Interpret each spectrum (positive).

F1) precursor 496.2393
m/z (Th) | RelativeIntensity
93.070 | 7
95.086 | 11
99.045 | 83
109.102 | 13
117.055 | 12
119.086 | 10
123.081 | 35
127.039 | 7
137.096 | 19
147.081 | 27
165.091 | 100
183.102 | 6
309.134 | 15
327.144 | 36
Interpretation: Likely formula C21H34O12 ([M+NH4]+, ion C21H38NO12+). Retention 3.7 min.
Peak assignments: 93.070 = C7H9+; 95.086 = C7H11+; 99.045 = C5H7O2+; 109.102 = C8H13+; 117.055 = C5H9O3+; 119.086 = C9H11+; 123.081 = C8H11O+; 127.039 = C6H7O3+; 137.096 = C9H13O+; 183.102 = C10H15O3+

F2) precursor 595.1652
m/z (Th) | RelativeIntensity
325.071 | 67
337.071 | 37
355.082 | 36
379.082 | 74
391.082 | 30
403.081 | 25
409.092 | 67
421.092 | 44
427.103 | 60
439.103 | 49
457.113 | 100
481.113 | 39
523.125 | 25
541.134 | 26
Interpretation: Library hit: Vicenin 2; C27H30O15; [M+H]+; O=c1cc(-c2ccc(O)cc2)oc2c(C3OC(CO)C(O)C(O)C3O)c(O)c(C3OC(CO)C(O)C(O)C3O)c(O)c12. Belongs to Phenylpropanoids and polyketides / Flavonoids. Retention 3.8 min.
Peak assignments: 325.071 = C18H13O6+; 337.071 = C19H13O6+; 355.082 = C19H15O7+; 427.103 = C22H19O9+ loss of C5H12O6; 457.113 = C23H21O10+ loss of C4H10O5; 481.113 = C25H21O10+ loss of C2H10O5; 523.125 = C27H23O11+ loss of H8O4; 541.134 = C27H25O12+ loss of 3 H2O

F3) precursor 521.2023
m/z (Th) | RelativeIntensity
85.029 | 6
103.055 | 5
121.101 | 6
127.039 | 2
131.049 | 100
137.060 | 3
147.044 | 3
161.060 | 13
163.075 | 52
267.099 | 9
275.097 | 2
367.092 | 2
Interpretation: The ion is C26H33O11+. Retention 3.8 min.
Peak assignments: 85.029 = C4H5O2+; 103.055 = C8H7+; 131.049 = C9H7O+; 161.060 = C10H9O2+

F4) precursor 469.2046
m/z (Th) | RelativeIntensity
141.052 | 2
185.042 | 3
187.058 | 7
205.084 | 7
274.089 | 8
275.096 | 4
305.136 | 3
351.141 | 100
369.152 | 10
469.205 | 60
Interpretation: Likely formula C21H34O10 ([M+Na]+, ion C21H34NaO10+). Class: Prenol lipids. Retention 3.9 min.
Peak assignments: 187.058 = C6H12NaO5+; 205.084 = C10H14NaO3+; 351.141 = C16H24NaO7+ loss of C5H10O3; 369.152 = C16H26NaO8+ loss of C5H8O2; 469.205 = C21H34NaO10+ precursor

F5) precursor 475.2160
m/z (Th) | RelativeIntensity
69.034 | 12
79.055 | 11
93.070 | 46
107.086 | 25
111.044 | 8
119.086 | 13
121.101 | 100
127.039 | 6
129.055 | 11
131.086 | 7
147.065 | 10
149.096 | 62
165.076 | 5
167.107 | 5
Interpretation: The ion is C22H35O11+. Retention 3.9 min.
Peak assignments: 69.034 = C4H5O+; 79.055 = C6H7+; 93.070 = C7H9+; 107.086 = C8H11+; 111.044 = C6H7O2+; 119.086 = C9H11+; 127.039 = C6H7O3+; 129.055 = C6H9O3+; 131.086 = C10H11+

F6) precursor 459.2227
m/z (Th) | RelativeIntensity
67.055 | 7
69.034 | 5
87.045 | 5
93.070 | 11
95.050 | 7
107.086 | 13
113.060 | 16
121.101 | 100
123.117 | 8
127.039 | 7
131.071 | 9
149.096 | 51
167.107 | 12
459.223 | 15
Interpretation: Ion formula probably C22H35O10+. Possibly formed in the source. Retention 4.1 min.
Peak assignments: 67.055 = C5H7+; 69.034 = C4H5O+; 87.045 = C4H7O2+; 93.070 = C7H9+; 95.050 = C6H7O+; 107.086 = C8H11+; 113.060 = C6H9O2+; 123.117 = C9H15+; 127.039 = C6H7O3+; 131.071 = C6H11O3+; 459.223 = C22H35O10+ precursor

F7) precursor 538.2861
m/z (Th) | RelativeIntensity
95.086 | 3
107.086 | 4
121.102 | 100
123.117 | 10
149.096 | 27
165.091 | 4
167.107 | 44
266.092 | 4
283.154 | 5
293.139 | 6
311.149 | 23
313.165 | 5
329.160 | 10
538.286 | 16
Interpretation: Likely formula C24H40O12 ([M+NH4]+, ion C24H44NO12+). Retention 4.3 min.
Peak assignments: 123.117 = C9H15+; 283.154 = C15H23O5+; 293.139 = C16H21O5+; 313.165 = C16H25O6+; 329.160 = C16H25O7+; 538.286 = C24H44NO12+ precursor

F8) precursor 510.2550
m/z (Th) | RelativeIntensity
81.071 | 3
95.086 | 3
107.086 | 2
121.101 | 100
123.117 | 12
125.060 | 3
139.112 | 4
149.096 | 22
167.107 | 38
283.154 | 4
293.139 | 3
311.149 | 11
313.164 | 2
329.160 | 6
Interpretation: Likely formula C22H36O12 ([M+NH4]+, ion C22H40NO12+). Retention 4.3 min.
Peak assignments: 123.117 = C9H15+; 139.112 = C9H15O+; 329.160 = C16H25O7+ loss of C6H15NO5

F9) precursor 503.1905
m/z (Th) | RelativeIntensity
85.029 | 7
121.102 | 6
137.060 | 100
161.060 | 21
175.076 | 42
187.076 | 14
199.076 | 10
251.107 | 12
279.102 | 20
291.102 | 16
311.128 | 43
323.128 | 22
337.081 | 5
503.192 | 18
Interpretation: The ion is C26H31O10+. Retention 4.4 min.
Peak assignments: 85.029 = C4H5O2+; 137.060 = C8H9O2+; 161.060 = C10H9O2+; 175.076 = C11H11O2+; 187.076 = C12H11O2+; 199.076 = C13H11O2+; 251.107 = C17H15O2+; 279.102 = C18H15O3+; 291.102 = C19H15O3+; 311.128 = C19H19O4+ loss of C7H12O6; 323.128 = C20H19O4+ loss of C6H12O6; 503.192 = C26H31O10+ precursor

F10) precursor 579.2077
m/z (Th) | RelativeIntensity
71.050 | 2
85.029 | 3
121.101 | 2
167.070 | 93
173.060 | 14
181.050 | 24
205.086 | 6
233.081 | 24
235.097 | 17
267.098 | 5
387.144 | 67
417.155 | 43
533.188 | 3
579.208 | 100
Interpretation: The ion is C28H35O13+. Class: Lignan glycosides. Retention 4.4 min.
Peak assignments: 167.070 = C9H11O3+; 173.060 = C11H9O2+; 181.050 = C9H9O4+; 205.086 = C12H13O3+; 233.081 = C13H13O4+; 235.097 = C13H15O4+; 387.144 = C21H23O7+ loss of C7H12O6; 417.155 = C22H25O8+ loss of C6H10O5; 579.208 = C28H35O13+ precursor
Structure candidates for C28H36O14 [M+H-H2O]+, most likely first: 15% COc1cc(C2OCC3(OC4OC(CO)C(O)C(O)C4O)C(c4cc(OC)c(O)c(OC)c4)OCC23)cc(OC)c1O; 85% not listed

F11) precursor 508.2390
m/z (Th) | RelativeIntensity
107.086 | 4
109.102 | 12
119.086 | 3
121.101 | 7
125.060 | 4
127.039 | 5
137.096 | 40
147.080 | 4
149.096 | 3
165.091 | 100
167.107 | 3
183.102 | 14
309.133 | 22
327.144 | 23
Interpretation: Likely formula C22H34O12 ([M+NH4]+, ion C22H38NO12+). Retention 4.5 min.
Peak assignments: 107.086 = C8H11+; 109.102 = C8H13+; 127.039 = C6H7O3+; 137.096 = C9H13O+; 183.102 = C10H15O3+; 327.144 = C16H23O7+ loss of C6H15NO5

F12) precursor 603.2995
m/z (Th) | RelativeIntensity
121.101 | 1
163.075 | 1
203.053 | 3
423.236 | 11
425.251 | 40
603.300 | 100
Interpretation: Likely formula C27H48O13 ([M+Na]+, ion C27H48NaO13+). Retention 4.5 min.
Peak assignments: 203.053 = C6H12NaO6+; 423.236 = C21H36NaO7+ loss of C6H12O6; 425.251 = C21H38NaO7+ loss of C6H10O6; 603.300 = C27H48NaO13+ precursor
Structure candidates for C27H48O13 [M+Na]+, most likely first: 13% C=CC(C)(CCC=C(C)CCC(OC1OC(CO)C(O)C(O)C1O)C(C)(C)O)OC1OC(CO)C(O)C(O)C1O (in silico); 5% C=CC(C)(CCC=C(C)CCC(O)C(C)(C)OC1OC(CO)C(O)C(O)C1O)OC1OC(CO)C(O)C(O)C1O (in silico); 82% not listed

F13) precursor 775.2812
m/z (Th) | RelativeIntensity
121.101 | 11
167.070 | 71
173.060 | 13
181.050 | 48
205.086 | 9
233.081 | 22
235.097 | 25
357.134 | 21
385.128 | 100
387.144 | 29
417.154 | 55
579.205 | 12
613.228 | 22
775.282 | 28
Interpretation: The ion is C38H47O17+. Class: Lignan glycosides. Retention 4.5 min.
Peak assignments: 167.070 = C9H11O3+; 173.060 = C11H9O2+; 181.050 = C9H9O4+; 205.086 = C12H13O3+; 233.081 = C13H13O4+; 235.097 = C13H15O4+; 357.134 = C20H21O6+; 385.128 = C21H21O7+; 387.144 = C21H23O7+; 417.154 = C22H25O8+; 579.205 = C28H35O13+ loss of C10H12O4; 613.228 = C32H37O12+ loss of C6H10O5; 775.282 = C38H47O17+ precursor

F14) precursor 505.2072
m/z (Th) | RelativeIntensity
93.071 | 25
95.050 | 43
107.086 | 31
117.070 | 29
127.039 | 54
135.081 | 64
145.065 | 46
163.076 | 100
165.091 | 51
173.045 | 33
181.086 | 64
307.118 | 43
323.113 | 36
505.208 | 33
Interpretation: Ion formula probably C26H33O10+. Retention 4.6 min.
Peak assignments: 93.071 = C7H9+; 95.050 = C6H7O+; 107.086 = C8H11+; 117.070 = C9H9+; 127.039 = C6H7O3+; 145.065 = C10H9O+; 173.045 = C7H9O5+; 181.086 = C10H13O3+; 307.118 = C16H19O6+ loss of C10H14O4; 323.113 = C16H19O7+ loss of C10H14O3; 505.208 = C26H33O10+ precursor

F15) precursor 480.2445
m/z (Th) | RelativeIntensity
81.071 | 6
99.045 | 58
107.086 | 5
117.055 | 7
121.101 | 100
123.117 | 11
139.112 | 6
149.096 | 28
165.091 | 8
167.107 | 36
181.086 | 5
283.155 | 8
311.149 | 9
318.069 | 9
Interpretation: Likely formula C21H34O11 ([M+NH4]+, ion C21H38NO11+). Retention 4.6 min.
Peak assignments: 81.071 = C6H9+; 99.045 = C5H7O2+; 107.086 = C8H11+; 117.055 = C5H9O3+; 123.117 = C9H15+; 139.112 = C9H15O+; 181.086 = C10H13O3+; 283.155 = C15H23O5+ loss of C6H15NO6

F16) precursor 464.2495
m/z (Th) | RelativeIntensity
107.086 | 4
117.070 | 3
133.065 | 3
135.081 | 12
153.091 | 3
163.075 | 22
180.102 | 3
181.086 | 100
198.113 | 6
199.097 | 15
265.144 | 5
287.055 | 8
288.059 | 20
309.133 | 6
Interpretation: Likely formula C21H34O10 ([M+NH4]+, ion C21H38NO10+). Class: Prenol lipids. Retention 4.7 min.
Peak assignments: 181.086 = C10H13O3+; 198.113 = C10H16NO3+; 199.097 = C10H15O4+
Structure candidates for C21H34O10 [M+NH4]+, most likely first: 9% CC(C)CC(=O)OC1OC=C(COC2OC(CO)CC(O)C2O)C2CC(O)C(CO)C12 (in silico); 5% CC(C)CC(=O)OC1OC=C(COC2CC(O)C(O)C(CO)O2)C2CC(O)C(CO)C12; 86% not listed

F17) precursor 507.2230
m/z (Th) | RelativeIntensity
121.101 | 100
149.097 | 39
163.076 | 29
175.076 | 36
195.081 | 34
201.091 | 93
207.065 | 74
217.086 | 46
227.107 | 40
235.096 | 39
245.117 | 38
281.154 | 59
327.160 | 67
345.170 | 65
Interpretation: Ion formula probably C26H35O10+. Retention 4.7 min.
Peak assignments: 175.076 = C11H11O2+; 195.081 = C14H11O+; 201.091 = C13H13O2+; 207.065 = C11H11O4+; 217.086 = C13H13O3+; 227.107 = C15H15O2+; 235.096 = C13H15O4+; 245.117 = C15H17O3+; 281.154 = C19H21O2+; 327.160 = C20H23O4+ loss of C6H12O6; 345.170 = C20H25O5+ loss of C6H10O5

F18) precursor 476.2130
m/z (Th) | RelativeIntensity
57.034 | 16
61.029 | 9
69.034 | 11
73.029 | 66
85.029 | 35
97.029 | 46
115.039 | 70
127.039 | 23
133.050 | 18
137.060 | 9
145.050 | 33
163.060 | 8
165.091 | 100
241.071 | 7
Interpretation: Likely formula C21H30O11 ([M+NH4]+, ion C21H34NO11+). Class: Organooxygen compounds. Retention 4.8 min.
Peak assignments: 57.034 = C3H5O+; 61.029 = C2H5O2+; 69.034 = C4H5O+; 73.029 = C3H5O2+; 85.029 = C4H5O2+; 97.029 = C5H5O2+; 115.039 = C5H7O3+; 127.039 = C6H7O3+; 133.050 = C5H9O4+; 137.060 = C8H9O2+; 145.050 = C6H9O4+; 163.060 = C6H11O5+; 241.071 = C11H13O6+
Structure candidates for C21H30O11 [M+NH4]+, most likely first: 44% Gein, C=CCc1ccc(OC2OC(COC3OCC(O)C(O)C3O)C(O)C(O)C2O)c(OC)c1; 56% not listed

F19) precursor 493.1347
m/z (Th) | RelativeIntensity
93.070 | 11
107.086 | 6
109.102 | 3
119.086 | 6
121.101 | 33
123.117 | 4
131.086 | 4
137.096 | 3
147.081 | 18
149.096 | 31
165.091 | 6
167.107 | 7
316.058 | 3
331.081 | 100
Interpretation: Ion formula probably C23H25O12+. Class: Flavonoids. Retention 4.9 min.
Peak assignments: 93.070 = C7H9+; 107.086 = C8H11+; 119.086 = C9H11+; 131.086 = C10H11+; 331.081 = C17H15O7+ loss of C6H10O5

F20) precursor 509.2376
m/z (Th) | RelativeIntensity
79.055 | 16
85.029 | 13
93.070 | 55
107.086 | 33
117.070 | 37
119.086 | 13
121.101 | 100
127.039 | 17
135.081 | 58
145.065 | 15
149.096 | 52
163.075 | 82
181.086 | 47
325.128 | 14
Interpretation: The ion is C26H37O10+. Retention 5.0 min.
Peak assignments: 79.055 = C6H7+; 85.029 = C4H5O2+; 93.070 = C7H9+; 107.086 = C8H11+; 117.070 = C9H9+; 119.086 = C9H11+; 127.039 = C6H7O3+; 145.065 = C10H9O+; 181.086 = C10H13O3+; 325.128 = C16H21O7+ loss of C10H16O3

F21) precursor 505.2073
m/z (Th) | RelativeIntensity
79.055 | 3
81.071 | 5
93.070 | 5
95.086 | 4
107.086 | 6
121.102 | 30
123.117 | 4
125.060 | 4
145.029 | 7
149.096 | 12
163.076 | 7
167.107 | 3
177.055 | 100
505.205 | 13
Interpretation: The ion is C26H33O10+. Class: Saccharolipids. Retention 5.1 min.
Peak assignments: 81.071 = C6H9+; 93.070 = C7H9+; 95.086 = C7H11+; 107.086 = C8H11+; 123.117 = C9H15+; 125.060 = C7H9O2+; 145.029 = C9H5O2+; 177.055 = C10H9O3+; 505.205 = C26H33O10+ precursor

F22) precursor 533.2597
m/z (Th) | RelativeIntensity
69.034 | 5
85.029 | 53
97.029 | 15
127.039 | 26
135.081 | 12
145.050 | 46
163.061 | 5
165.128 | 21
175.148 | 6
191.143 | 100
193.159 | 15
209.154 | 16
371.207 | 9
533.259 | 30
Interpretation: The ion is C25H41O12+. Retention 5.3 min.
Peak assignments: 69.034 = C4H5O+; 85.029 = C4H5O2+; 97.029 = C5H5O2+; 127.039 = C6H7O3+; 145.050 = C6H9O4+; 163.061 = C6H11O5+; 165.128 = C11H17O+; 175.148 = C13H19+; 191.143 = C13H19O+; 193.159 = C13H21O+; 209.154 = C13H21O2+; 371.207 = C19H31O7+ loss of C6H10O5; 533.259 = C25H41O12+ precursor

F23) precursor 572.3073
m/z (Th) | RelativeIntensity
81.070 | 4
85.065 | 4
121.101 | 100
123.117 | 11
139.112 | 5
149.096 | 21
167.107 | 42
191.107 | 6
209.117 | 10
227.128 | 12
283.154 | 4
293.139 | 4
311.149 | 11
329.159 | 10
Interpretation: Likely formula C28H42O11 ([M+NH4]+, ion C28H46NO11+). Retention 5.5 min.
Peak assignments: 123.117 = C9H15+; 139.112 = C9H15O+; 191.107 = C12H15O2+; 209.117 = C12H17O3+; 227.128 = C12H19O4+; 283.154 = C15H23O5+; 311.149 = C16H23O6+; 329.159 = C16H25O7+

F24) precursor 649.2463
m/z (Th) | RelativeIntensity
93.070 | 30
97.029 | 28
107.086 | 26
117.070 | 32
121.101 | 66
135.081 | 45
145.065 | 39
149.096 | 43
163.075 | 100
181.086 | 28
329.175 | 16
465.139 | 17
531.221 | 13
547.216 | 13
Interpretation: The ion is C32H41O14+. Retention 6.0 min.
Peak assignments: 93.070 = C7H9+; 97.029 = C5H5O2+; 107.086 = C8H11+; 117.070 = C9H9+; 145.065 = C10H9O+; 181.086 = C10H13O3+; 329.175 = C20H25O4+; 465.139 = C22H25O11+ loss of C10H16O3; 531.221 = C28H35O10+ loss of C4H6O4; 547.216 = C28H35O11+ loss of C4H6O3

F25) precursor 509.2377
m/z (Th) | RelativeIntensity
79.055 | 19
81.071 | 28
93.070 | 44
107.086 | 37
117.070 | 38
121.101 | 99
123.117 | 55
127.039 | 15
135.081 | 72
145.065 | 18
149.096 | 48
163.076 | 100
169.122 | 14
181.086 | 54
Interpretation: The ion is C26H37O10+. Retention 6.0 min.
Peak assignments: 79.055 = C6H7+; 81.071 = C6H9+; 93.070 = C7H9+; 107.086 = C8H11+; 117.070 = C9H9+; 123.117 = C9H15+; 127.039 = C6H7O3+; 145.065 = C10H9O+; 169.122 = C10H17O2+; 181.086 = C10H13O3+

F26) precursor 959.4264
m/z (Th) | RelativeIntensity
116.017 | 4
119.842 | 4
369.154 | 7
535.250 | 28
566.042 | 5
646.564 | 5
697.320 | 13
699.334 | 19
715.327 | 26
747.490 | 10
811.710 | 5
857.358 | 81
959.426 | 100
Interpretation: Unknown. Retention 7.2 min.

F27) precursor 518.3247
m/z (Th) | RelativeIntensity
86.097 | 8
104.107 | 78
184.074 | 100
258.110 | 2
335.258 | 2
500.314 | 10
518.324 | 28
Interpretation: lysophosphatidylcholine; LPC 18:3; C26H48NO7P; [M+H]+. Retention 7.6 min.
Peak assignments: 86.097 = C5H12N+; 104.107 = C5H14NO+; 184.074 = C5H15NO4P+; 500.314 = C26H47NO6P+ loss of H2O; 518.324 = C26H49NO7P+ precursor

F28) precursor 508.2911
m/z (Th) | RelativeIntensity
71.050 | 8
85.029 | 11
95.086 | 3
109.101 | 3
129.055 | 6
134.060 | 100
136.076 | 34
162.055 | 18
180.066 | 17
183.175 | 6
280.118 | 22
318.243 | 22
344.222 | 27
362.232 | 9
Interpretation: Likely formula C27H41NO8 ([M+H]+, ion C27H42NO8+). Retention 7.7 min.
Peak assignments: 71.050 = C4H7O+; 85.029 = C4H5O2+; 129.055 = C6H9O3+; 134.060 = C8H8NO+; 136.076 = C8H10NO+; 162.055 = C9H8NO2+; 180.066 = C9H10NO3+; 183.175 = C12H23O+; 280.118 = C14H18NO5+; 318.243 = C20H32NO2+ loss of C7H10O6; 344.222 = C21H30NO3+ loss of C6H12O5; 362.232 = C21H32NO4+ loss of C6H10O4
Structure candidates for C27H41NO8 [M+H]+, most likely first: 19% CCCCCCCCCCCC(=O)NC(=Cc1ccc(OC2OC(C)C(O)C(O)C2O)cc1)C(=O)O (in silico); 81% not listed

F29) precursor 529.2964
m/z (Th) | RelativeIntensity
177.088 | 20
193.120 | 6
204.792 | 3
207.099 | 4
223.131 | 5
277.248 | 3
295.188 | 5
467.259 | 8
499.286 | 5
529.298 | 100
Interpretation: No annotation. Retention 7.8 min.

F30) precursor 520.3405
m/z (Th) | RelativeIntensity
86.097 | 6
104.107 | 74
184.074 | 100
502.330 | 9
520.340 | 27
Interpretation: LPC 18:2, C26H50NO7P, [M+H]+; lysophosphatidylcholine by its class-specific fragments. Retention 7.9 min.
Peak assignments: 86.097 = C5H12N+; 104.107 = C5H14NO+; 184.074 = C5H15NO4P+; 502.330 = C26H49NO6P+ loss of H2O; 520.340 = C26H51NO7P+ precursor

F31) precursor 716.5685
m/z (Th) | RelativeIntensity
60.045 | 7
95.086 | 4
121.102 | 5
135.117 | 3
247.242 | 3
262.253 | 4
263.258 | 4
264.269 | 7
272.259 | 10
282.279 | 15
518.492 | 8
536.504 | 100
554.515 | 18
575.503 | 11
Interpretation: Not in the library, but it fragments like HexCer 34:0;O4 offset by -18.0106 = -H2O. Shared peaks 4, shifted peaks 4. Ion formula C40H78NO9+. The formula is firmer than the structure. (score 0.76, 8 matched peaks). Retention 7.9 min.
Peak assignments: 247.242 = C18H31+; 264.269 = C18H34N+; 272.259 = C16H34NO2+; 282.279 = C18H36NO+; 518.492 = C34H64NO2+ loss of C6H14O7; 536.504 = C34H66NO3+ loss of C6H12O6

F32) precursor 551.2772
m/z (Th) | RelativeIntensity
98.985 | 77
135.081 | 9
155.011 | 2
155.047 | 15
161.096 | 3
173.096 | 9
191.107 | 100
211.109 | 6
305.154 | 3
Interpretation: Likely formula C29H43O8P ([M+H]+, ion C29H44O8P+). Retention 8.1 min.
Peak assignments: 98.985 = H4O4P+; 155.047 = C4H12O4P+; 173.096 = C12H13O+; 191.107 = C12H15O2+; 211.109 = C8H20O4P+
Structure candidates for C29H43O8P [M+H]+, most likely first: 20% CCCCOP(=O)(OCCCC)OCC(O)COc1ccc(C(C)(C)c2ccc(OCC3CO3)cc2)cc1 (in silico); 80% not listed

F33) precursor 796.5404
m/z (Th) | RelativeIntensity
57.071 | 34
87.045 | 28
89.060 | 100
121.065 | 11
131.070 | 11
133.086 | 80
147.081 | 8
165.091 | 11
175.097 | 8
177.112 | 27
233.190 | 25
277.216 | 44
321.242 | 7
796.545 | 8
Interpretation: Likely formula C40H74O14 ([M+NH4]+, ion C40H78NO14+). Retention 8.1 min.
Peak assignments: 57.071 = C4H9+; 87.045 = C4H7O2+; 89.060 = C4H9O2+; 121.065 = C8H9O+; 131.070 = C6H11O3+; 133.086 = C6H13O3+; 175.097 = C8H15O4+; 177.112 = C8H17O4+; 233.190 = C16H25O+; 277.216 = C18H29O2+; 321.242 = C20H33O3+; 796.545 = C40H78NO14+ precursor
Structure candidates for C40H74O14 [M+NH4]+, most likely first: 48% Triton X-100.13, CC(C)(C)CC(C)(C)c1ccc(OCCOCCOCCOCCOCCOCCOCCOCCOCCOCCOCCOCCOCCO)cc1; 15% CCCCCCCCc1ccc(OCCOCCOCCOCCOCCOCCOCCOCCOCCOCCOCCOCCOCCO)cc1; 37% not listed

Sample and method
Sample origin: Penstemon hirsutus
Acquired on: Orbitrap Fusion
Run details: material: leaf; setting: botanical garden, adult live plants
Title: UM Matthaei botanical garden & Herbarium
